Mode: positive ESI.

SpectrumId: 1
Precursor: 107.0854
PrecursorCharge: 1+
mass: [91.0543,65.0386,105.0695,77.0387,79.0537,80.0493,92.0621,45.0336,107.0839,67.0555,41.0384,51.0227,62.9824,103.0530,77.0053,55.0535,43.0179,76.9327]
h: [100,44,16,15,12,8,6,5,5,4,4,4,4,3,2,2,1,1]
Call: The ion is C8H11+.
Peak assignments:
- 41.0384 C3H5+ (C5H6 lost)
- 65.0386 C5H5+ (C3H6 lost)
- 77.0387 C6H5+ (C2H6 lost)
- 79.0537 C6H7+ (C2H4 lost)
- 91.0543 C7H7+ (CH4 lost)

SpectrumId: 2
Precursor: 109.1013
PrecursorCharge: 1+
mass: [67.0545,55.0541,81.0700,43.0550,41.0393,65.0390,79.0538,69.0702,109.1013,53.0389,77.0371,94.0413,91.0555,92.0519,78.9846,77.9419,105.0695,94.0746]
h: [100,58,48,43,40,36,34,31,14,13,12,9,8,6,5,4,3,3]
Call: The ion is C8H13+.
Peak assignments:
- 41.0393 C3H5+ (C5H8 lost)
- 43.0550 C3H7+ (C5H6 lost)
- 53.0389 C4H5+ (C4H8 lost)
- 55.0541 C4H7+ (C4H6 lost)
- 65.0390 C5H5+ (C3H8 lost)
- 67.0545 C5H7+ (C3H6 lost)
- 69.0702 C5H9+ (C3H4 lost)
- 79.0538 C6H7+ (C2H6 lost)
- 81.0700 C6H9+ (C2H4 lost)
- 109.1013 C8H13+ precursor

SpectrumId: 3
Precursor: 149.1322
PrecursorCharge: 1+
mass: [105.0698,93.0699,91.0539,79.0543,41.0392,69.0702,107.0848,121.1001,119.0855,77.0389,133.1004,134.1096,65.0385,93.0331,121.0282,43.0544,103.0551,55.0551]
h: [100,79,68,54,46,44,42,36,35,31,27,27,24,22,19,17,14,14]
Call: The ion is C11H17+.
Peak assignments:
- 41.0392 C3H5+
- 43.0544 C3H7+
- 65.0385 C5H5+ (C6H12 lost)
- 69.0702 C5H9+ (C6H8 lost)
- 77.0389 C6H5+ (C5H12 lost)
- 79.0543 C6H7+ (C5H10 lost)
- 91.0539 C7H7+ (C4H10 lost)
- 93.0699 C7H9+ (C4H8 lost)
- 105.0698 C8H9+ (C3H8 lost)
- 107.0848 C8H11+ (C3H6 lost)
- 119.0855 C9H11+ (C2H6 lost)
- 121.1001 C9H13+ (C2H4 lost)
- 133.1004 C10H13+ (CH4 lost)
- 134.1096 C10H14+•

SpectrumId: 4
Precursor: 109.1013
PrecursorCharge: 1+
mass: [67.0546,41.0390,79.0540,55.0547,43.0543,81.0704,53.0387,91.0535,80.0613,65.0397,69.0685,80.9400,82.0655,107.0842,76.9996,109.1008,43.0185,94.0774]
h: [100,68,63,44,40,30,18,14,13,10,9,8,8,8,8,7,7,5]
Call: The ion is C8H13+.
Peak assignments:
- 41.0390 C3H5+ (C5H8 lost)
- 43.0543 C3H7+ (C5H6 lost)
- 53.0387 C4H5+ (C4H8 lost)
- 55.0547 C4H7+ (C4H6 lost)
- 67.0546 C5H7+ (C3H6 lost)
- 79.0540 C6H7+ (C2H6 lost)
- 81.0704 C6H9+ (C2H4 lost)
- 109.1008 C8H13+ precursor

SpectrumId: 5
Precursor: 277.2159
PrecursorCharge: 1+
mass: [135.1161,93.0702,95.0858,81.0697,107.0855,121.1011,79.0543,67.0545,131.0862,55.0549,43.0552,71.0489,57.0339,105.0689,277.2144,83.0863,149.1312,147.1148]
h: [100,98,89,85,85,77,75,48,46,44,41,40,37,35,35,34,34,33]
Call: The ion is C18H29O2+.
Peak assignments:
- 55.0549 C4H7+
- 57.0339 C3H5O+
- 67.0545 C5H7+
- 71.0489 C4H7O+
- 79.0543 C6H7+
- 81.0697 C6H9+
- 83.0863 C6H11+
- 93.0702 C7H9+
- 95.0858 C7H11+
- 105.0689 C8H9+
- 107.0855 C8H11+
- 121.1011 C9H13+
- 131.0862 C10H11+
- 135.1161 C10H15+
- 149.1312 C11H17+
- 277.2144 C18H29O2+ precursor

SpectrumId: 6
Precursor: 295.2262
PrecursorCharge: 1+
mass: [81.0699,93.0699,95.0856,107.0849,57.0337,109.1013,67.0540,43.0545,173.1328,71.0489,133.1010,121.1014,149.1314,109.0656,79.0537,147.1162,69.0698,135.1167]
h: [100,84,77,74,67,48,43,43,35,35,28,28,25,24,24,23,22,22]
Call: The ion is C18H31O3+.
Peak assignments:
- 43.0545 C3H7+
- 57.0337 C3H5O+
- 67.0540 C5H7+
- 69.0698 C5H9+
- 71.0489 C4H7O+
- 79.0537 C6H7+
- 81.0699 C6H9+
- 93.0699 C7H9+
- 95.0856 C7H11+
- 107.0849 C8H11+
- 109.1013 C8H13+
- 121.1014 C9H13+
- 133.1010 C10H13+
- 135.1167 C10H15+
- 147.1162 C11H15+
- 149.1314 C11H17+

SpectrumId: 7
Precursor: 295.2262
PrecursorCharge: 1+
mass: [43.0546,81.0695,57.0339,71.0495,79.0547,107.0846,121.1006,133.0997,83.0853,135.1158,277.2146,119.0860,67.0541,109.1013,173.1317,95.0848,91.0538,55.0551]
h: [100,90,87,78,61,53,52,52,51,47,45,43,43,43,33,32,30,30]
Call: The ion is C18H31O3+.
Peak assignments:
- 43.0546 C3H7+
- 55.0551 C4H7+
- 57.0339 C3H5O+
- 67.0541 C5H7+
- 71.0495 C4H7O+
- 79.0547 C6H7+
- 81.0695 C6H9+
- 83.0853 C6H11+
- 91.0538 C7H7+
- 95.0848 C7H11+
- 107.0846 C8H11+
- 109.1013 C8H13+
- 119.0860 C9H11+
- 121.1006 C9H13+
- 135.1158 C10H15+
- 277.2146 C18H29O2+ (H2O lost)

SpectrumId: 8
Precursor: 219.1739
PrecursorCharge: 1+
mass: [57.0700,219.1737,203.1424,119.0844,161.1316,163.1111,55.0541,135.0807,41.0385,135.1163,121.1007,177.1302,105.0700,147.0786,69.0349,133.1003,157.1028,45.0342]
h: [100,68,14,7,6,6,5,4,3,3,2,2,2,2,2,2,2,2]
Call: The ion is C15H23O+.
Chance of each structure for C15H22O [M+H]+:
- C=C1C=C(C(C)(C)C)C(=O)C(C(C)(C)C)=C1: 17%
- 3,5-Di-tert-butylbenzaldehyde, CC(C)(C)c1cc(C=O)cc(C(C)(C)C)c1: 5%
- not listed: 78%
Peak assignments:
- 55.0541 C4H7+
- 57.0700 C4H9+
- 119.0844 C9H11+
- 161.1316 C12H17+ (C3H6O lost)
- 163.1111 C11H15O+ (C4H8 lost)
- 203.1424 C14H19O+ (CH4 lost)
- 219.1737 C15H23O+ precursor

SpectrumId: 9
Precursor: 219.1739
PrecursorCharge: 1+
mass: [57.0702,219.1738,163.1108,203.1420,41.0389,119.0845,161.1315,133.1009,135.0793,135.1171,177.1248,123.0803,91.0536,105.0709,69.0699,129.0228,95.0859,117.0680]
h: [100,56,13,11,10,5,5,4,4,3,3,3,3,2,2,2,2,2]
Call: The ion is C15H23O+.
Chance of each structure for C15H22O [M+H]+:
- C=C1C=C(C(C)(C)C)C(=O)C(C(C)(C)C)=C1: 17%
- 3,5-Di-tert-butylbenzaldehyde, CC(C)(C)c1cc(C=O)cc(C(C)(C)C)c1: 5%
- not listed: 78%
Peak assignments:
- 41.0389 C3H5+
- 57.0702 C4H9+
- 119.0845 C9H11+
- 161.1315 C12H17+ (C3H6O lost)
- 163.1108 C11H15O+ (C4H8 lost)
- 203.1420 C14H19O+ (CH4 lost)
- 219.1738 C15H23O+ precursor

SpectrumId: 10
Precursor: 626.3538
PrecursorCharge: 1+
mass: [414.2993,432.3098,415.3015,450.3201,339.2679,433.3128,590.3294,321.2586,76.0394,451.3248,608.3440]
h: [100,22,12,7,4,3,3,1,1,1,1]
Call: C32H52NO11+; most likely C32H51NO11 as [M+H]+. No structure assigned.
Chance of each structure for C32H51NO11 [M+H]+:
- CC(CCC(=O)NCC(=O)O)C1CCC2C3CCC4CC(OC5OC(C(=O)O)C(O)C(O)C5O)CCC4(C)C3CC(O)C12C (in silico): 17%
- Glycochenodeoxycholic acid 3-glucuronide, CC(CCC(=O)NCC(=O)O)C1CCC2C3C(O)CC4CC(OC5OC(C(=O)O)C(O)C(O)C5O)CCC4(C)C3CCC12C: 15%
- not listed: 68%
Peak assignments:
- 414.2993 C26H40NO3+
- 432.3098 C26H42NO4+
- 450.3201 C26H44NO5+

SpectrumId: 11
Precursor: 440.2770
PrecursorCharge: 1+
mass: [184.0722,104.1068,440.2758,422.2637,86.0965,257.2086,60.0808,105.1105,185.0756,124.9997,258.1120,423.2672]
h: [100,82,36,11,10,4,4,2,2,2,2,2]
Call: Lipid: LPC 12:0 (C20H42NO7P, [M+H]+). Branching and the place of the chain on the backbone are not determined.
Peak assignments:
- 60.0808 C3H10N+
- 86.0965 C5H12N+
- 104.1068 C5H14NO+
- 184.0722 C5H15NO4P+
- 422.2637 C20H41NO6P+ (H2O lost)
- 440.2758 C20H43NO7P+ precursor

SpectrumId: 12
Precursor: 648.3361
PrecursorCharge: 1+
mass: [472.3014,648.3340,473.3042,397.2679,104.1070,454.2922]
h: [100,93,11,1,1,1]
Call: C32H51NNaO11+; most likely C32H51NO11 as [M+Na]+. No structure assigned.
Chance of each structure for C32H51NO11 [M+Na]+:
- Glycochenodeoxycholic acid 3-glucuronide, CC(CCC(=O)NCC(=O)O)C1CCC2C3C(O)CC4CC(OC5OC(C(=O)O)C(O)C(O)C5O)CCC4(C)C3CCC12C: 14%
- CC(CCC(=O)NCC(=O)O)C1CCC2C3CCC4CC(OC5OC(C(=O)O)C(O)C(O)C5O)CCC4(C)C3CC(O)C12C (in silico): 10%
- not listed: 76%
Peak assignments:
- 472.3014 C26H43NNaO5+
- 648.3340 C32H51NNaO11+ precursor

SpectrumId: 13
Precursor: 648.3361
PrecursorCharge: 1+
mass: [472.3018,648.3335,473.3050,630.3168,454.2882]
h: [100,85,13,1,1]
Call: C32H51NNaO11+; most likely C32H51NO11 as [M+Na]+. No structure assigned.
Chance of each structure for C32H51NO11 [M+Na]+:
- Glycochenodeoxycholic acid 3-glucuronide, CC(CCC(=O)NCC(=O)O)C1CCC2C3C(O)CC4CC(OC5OC(C(=O)O)C(O)C(O)C5O)CCC4(C)C3CCC12C: 14%
- CC(CCC(=O)NCC(=O)O)C1CCC2C3CCC4CC(OC5OC(C(=O)O)C(O)C(O)C5O)CCC4(C)C3CC(O)C12C (in silico): 10%
- not listed: 76%
Peak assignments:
- 472.3018 C26H43NNaO5+
- 648.3335 C32H51NNaO11+ precursor

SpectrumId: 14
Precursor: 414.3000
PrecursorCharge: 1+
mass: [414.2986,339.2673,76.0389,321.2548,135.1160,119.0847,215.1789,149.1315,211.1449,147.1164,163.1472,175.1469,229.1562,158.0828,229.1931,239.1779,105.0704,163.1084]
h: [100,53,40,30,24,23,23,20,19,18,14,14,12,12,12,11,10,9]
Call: The ion is C26H40NO3+.
Chance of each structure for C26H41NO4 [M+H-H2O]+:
- CC(CCC(=O)NCC(=O)O)C1CCC2C3CC=C4CC(O)CCC4(C)C3CCC12C: 30%
- not listed: 70%
Peak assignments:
- 76.0389 C2H6NO2+
- 105.0704 C8H9+
- 119.0847 C9H11+
- 135.1160 C10H15+
- 147.1164 C11H15+
- 149.1315 C11H17+
- 163.1472 C12H19+
- 175.1469 C13H19+
- 215.1789 C16H23+
- 239.1779 C18H23+
- 339.2673 C24H35O+ (C2H5NO2 lost)
- 414.2986 C26H40NO3+ precursor

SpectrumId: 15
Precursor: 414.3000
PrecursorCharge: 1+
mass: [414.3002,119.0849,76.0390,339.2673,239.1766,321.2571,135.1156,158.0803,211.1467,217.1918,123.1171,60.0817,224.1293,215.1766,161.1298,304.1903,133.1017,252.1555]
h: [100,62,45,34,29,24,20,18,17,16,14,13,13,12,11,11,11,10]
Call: The ion is C26H40NO3+. Class: Steroids and steroid derivatives.
Chance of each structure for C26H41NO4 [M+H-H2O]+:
- CC(CCC(=O)NCC(=O)O)C1CCC2C3CC=C4CC(O)CCC4(C)C3CCC12C: 16%
- not listed: 84%
Peak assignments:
- 76.0390 C2H6NO2+
- 119.0849 C9H11+
- 123.1171 C9H15+
- 133.1017 C10H13+
- 135.1156 C10H15+
- 158.0803 C7H12NO3+
- 211.1467 C16H19+
- 304.1903 C18H26NO3+
- 321.2571 C24H33+ (C2H7NO3 lost)
- 339.2673 C24H35O+ (C2H5NO2 lost)
- 414.3002 C26H40NO3+ precursor

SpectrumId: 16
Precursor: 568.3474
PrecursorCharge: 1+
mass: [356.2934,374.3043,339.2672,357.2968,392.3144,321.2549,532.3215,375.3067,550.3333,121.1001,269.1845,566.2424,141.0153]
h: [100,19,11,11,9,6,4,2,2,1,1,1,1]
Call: C30H50NO9+; most likely C30H49NO9 as [M+H]+. No structure assigned.
Chance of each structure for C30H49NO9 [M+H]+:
- CC(CCC(N)=O)C1CCC2C3CCC4CC(OC5OC(C(=O)O)C(O)C(O)C5O)CCC4(C)C3CC(O)C12C (in silico): 20%
- not listed: 80%
Peak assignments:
- 339.2672 C24H35O+
- 356.2934 C24H38NO+
- 374.3043 C24H40NO2+
- 392.3144 C24H42NO3+

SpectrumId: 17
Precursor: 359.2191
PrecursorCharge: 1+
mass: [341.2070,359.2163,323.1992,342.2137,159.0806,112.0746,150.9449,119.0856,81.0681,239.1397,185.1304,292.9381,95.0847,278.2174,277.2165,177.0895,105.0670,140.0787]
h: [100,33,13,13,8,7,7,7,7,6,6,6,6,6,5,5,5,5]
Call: The ion is C20H32NaO4+.
Chance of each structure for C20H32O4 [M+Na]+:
- CC(C)=CCCC(=CCCC(C)=CCCC(=CCO)CO)C(=O)O: 15%
- not listed: 85%
Peak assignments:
- 95.0847 C7H11+
- 119.0856 C9H11+
- 159.0806 C11H11O+
- 239.1397 C15H20NaO+
- 277.2165 C18H29O2+ (C2H3NaO2 lost)
- 341.2070 C20H30NaO3+ (H2O lost)
- 359.2163 C20H32NaO4+ precursor

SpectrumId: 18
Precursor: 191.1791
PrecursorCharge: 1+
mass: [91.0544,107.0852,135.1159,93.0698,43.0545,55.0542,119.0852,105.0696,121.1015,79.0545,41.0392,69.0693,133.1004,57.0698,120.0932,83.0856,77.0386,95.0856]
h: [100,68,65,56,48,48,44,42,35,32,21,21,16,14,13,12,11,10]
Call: The ion is C14H23+. May be an in-source fragment.
Peak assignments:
- 41.0392 C3H5+
- 43.0545 C3H7+
- 55.0542 C4H7+
- 57.0698 C4H9+
- 69.0693 C5H9+
- 77.0386 C6H5+
- 79.0545 C6H7+
- 83.0856 C6H11+
- 91.0544 C7H7+
- 93.0698 C7H9+ (C7H14 lost)
- 95.0856 C7H11+ (C7H12 lost)
- 105.0696 C8H9+ (C6H14 lost)
- 107.0852 C8H11+ (C6H12 lost)
- 119.0852 C9H11+ (C5H12 lost)
- 120.0932 C9H12+•
- 121.1015 C9H13+ (C5H10 lost)
- 133.1004 C10H13+ (C4H10 lost)
- 135.1159 C10H15+ (C4H8 lost)

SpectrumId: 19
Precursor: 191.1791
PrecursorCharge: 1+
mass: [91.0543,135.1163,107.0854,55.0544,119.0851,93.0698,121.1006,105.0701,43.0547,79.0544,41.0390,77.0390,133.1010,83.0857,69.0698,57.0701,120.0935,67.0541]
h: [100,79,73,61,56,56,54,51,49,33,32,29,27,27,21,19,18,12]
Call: The ion is C14H23+. May be an in-source fragment.
Peak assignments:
- 41.0390 C3H5+
- 43.0547 C3H7+
- 55.0544 C4H7+
- 57.0701 C4H9+
- 67.0541 C5H7+
- 69.0698 C5H9+
- 77.0390 C6H5+
- 79.0544 C6H7+
- 83.0857 C6H11+
- 91.0543 C7H7+
- 93.0698 C7H9+ (C7H14 lost)
- 105.0701 C8H9+ (C6H14 lost)
- 107.0854 C8H11+ (C6H12 lost)
- 119.0851 C9H11+ (C5H12 lost)
- 120.0935 C9H12+•
- 121.1006 C9H13+ (C5H10 lost)
- 133.1010 C10H13+ (C4H10 lost)
- 135.1163 C10H15+ (C4H8 lost)

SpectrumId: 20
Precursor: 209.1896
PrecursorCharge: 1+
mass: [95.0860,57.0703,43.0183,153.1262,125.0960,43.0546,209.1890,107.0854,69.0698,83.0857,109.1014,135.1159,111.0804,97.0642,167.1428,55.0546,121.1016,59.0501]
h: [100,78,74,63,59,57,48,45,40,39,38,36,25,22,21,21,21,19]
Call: The ion is C14H25O+.
Peak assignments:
- 43.0183 C2H3O+
- 43.0546 C3H7+
- 55.0546 C4H7+
- 57.0703 C4H9+
- 69.0698 C5H9+
- 83.0857 C6H11+
- 95.0860 C7H11+
- 97.0642 C6H9O+
- 107.0854 C8H11+
- 109.1014 C8H13+
- 111.0804 C7H11O+ (C7H14 lost)
- 121.1016 C9H13+ (C5H12O lost)
- 125.0960 C8H13O+ (C6H12 lost)
- 135.1159 C10H15+ (C4H10O lost)
- 153.1262 C10H17O+ (C4H8 lost)
- 167.1428 C11H19O+ (C3H6 lost)
- 209.1890 C14H25O+ precursor

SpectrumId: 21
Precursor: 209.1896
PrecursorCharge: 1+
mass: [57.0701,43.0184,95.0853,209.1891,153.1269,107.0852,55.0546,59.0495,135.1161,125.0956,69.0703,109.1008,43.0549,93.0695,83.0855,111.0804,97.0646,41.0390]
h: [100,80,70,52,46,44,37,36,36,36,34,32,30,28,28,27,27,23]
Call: The ion is C14H25O+.
Peak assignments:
- 41.0390 C3H5+
- 43.0184 C2H3O+
- 43.0549 C3H7+
- 55.0546 C4H7+
- 57.0701 C4H9+
- 59.0495 C3H7O+
- 69.0703 C5H9+
- 83.0855 C6H11+
- 93.0695 C7H9+
- 95.0853 C7H11+
- 97.0646 C6H9O+
- 107.0852 C8H11+
- 109.1008 C8H13+
- 111.0804 C7H11O+ (C7H14 lost)
- 125.0956 C8H13O+ (C6H12 lost)
- 135.1161 C10H15+ (C4H10O lost)
- 153.1269 C10H17O+ (C4H8 lost)
- 209.1891 C14H25O+ precursor

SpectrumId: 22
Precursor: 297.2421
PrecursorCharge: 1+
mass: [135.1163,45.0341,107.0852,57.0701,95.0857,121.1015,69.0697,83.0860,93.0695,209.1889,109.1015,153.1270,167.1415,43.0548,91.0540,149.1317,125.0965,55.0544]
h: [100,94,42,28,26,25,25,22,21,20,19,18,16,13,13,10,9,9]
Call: The ion is C18H33O3+.
Peak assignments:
- 43.0548 C3H7+
- 45.0341 C2H5O+
- 55.0544 C4H7+
- 57.0701 C4H9+
- 69.0697 C5H9+
- 83.0860 C6H11+
- 91.0540 C7H7+
- 93.0695 C7H9+
- 95.0857 C7H11+
- 107.0852 C8H11+
- 109.1015 C8H13+
- 121.1015 C9H13+
- 125.0965 C8H13O+
- 135.1163 C10H15+
- 149.1317 C11H17+
- 153.1270 C10H17O+
- 209.1889 C14H25O+ (C4H8O2 lost)

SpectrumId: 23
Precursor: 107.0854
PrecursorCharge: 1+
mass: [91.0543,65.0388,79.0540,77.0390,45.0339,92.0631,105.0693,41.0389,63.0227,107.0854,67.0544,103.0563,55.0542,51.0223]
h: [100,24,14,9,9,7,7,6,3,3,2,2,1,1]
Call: The ion is C8H11+. Possibly an in-source product of scan 21.
Peak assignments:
- 41.0389 C3H5+ (C5H6 lost)
- 65.0388 C5H5+ (C3H6 lost)
- 77.0390 C6H5+ (C2H6 lost)
- 79.0540 C6H7+ (C2H4 lost)
- 91.0543 C7H7+ (CH4 lost)
- 107.0854 C8H11+ precursor

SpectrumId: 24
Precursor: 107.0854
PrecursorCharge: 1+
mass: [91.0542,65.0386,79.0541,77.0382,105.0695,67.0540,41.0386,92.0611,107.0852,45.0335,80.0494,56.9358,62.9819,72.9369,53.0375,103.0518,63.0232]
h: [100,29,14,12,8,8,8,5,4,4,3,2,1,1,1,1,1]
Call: The ion is C8H11+.
Peak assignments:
- 41.0386 C3H5+ (C5H6 lost)
- 65.0386 C5H5+ (C3H6 lost)
- 67.0540 C5H7+ (C3H4 lost)
- 77.0382 C6H5+ (C2H6 lost)
- 79.0541 C6H7+ (C2H4 lost)
- 91.0542 C7H7+ (CH4 lost)
- 107.0852 C8H11+ precursor

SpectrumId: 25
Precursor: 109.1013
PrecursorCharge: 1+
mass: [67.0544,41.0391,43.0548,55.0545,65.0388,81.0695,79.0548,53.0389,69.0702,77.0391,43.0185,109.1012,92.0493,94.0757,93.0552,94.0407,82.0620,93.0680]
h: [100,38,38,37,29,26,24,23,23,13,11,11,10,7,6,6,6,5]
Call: The ion is C8H13+.
Peak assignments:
- 41.0391 C3H5+ (C5H8 lost)
- 43.0548 C3H7+ (C5H6 lost)
- 53.0389 C4H5+ (C4H8 lost)
- 55.0545 C4H7+ (C4H6 lost)
- 65.0388 C5H5+ (C3H8 lost)
- 67.0544 C5H7+ (C3H6 lost)
- 69.0702 C5H9+ (C3H4 lost)
- 79.0548 C6H7+ (C2H6 lost)
- 81.0695 C6H9+ (C2H4 lost)
- 109.1012 C8H13+ precursor

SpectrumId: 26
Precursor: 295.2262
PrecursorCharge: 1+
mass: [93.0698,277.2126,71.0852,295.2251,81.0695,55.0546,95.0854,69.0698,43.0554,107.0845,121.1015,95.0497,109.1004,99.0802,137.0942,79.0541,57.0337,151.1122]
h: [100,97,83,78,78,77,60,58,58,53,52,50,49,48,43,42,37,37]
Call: The ion is C18H31O3+.
Peak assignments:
- 55.0546 C4H7+
- 57.0337 C3H5O+
- 69.0698 C5H9+
- 71.0852 C5H11+
- 79.0541 C6H7+
- 81.0695 C6H9+
- 93.0698 C7H9+
- 95.0497 C6H7O+
- 95.0854 C7H11+
- 99.0802 C6H11O+
- 107.0845 C8H11+
- 109.1004 C8H13+
- 121.1015 C9H13+
- 151.1122 C10H15O+
- 295.2251 C18H31O3+ precursor

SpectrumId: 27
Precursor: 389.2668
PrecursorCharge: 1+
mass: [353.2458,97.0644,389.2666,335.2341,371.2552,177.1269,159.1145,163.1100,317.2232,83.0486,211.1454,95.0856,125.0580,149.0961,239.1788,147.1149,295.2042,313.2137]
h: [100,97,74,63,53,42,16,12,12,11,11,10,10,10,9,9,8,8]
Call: The ion is C24H37O4+.
Peak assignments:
- 83.0486 C5H7O+
- 95.0856 C7H11+
- 97.0644 C6H9O+
- 149.0961 C10H13O+
- 177.1269 C12H17O+
- 239.1788 C18H23+
- 295.2042 C21H27O+ (C3H10O3 lost)
- 353.2458 C24H33O2+ (2 H2O lost)
- 389.2666 C24H37O4+ precursor

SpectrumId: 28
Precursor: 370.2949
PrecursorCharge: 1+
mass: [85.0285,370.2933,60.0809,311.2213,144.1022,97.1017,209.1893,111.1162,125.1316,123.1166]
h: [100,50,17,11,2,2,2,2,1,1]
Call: acylcarnitine; CAR 14:1; C21H39NO4; [M+H]+.
Peak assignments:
- 60.0809 C3H10N+
- 85.0285 C4H5O2+
- 311.2213 C18H31O4+ (C3H9N lost)
- 370.2933 C21H40NO4+ precursor

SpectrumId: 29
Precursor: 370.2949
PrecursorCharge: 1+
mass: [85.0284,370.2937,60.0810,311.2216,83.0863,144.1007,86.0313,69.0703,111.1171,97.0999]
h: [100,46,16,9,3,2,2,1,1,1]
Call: Level 3: CAR 14:1 | C21H39NO4 | [M+H]+. The chain is known only by its carbons and double bonds.
Peak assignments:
- 60.0810 C3H10N+
- 85.0284 C4H5O2+
- 311.2216 C18H31O4+ (C3H9N lost)
- 370.2937 C21H40NO4+ precursor

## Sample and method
Organism: Homo sapiens
Instrument: 6545 Q-TOF LC/MS
Title: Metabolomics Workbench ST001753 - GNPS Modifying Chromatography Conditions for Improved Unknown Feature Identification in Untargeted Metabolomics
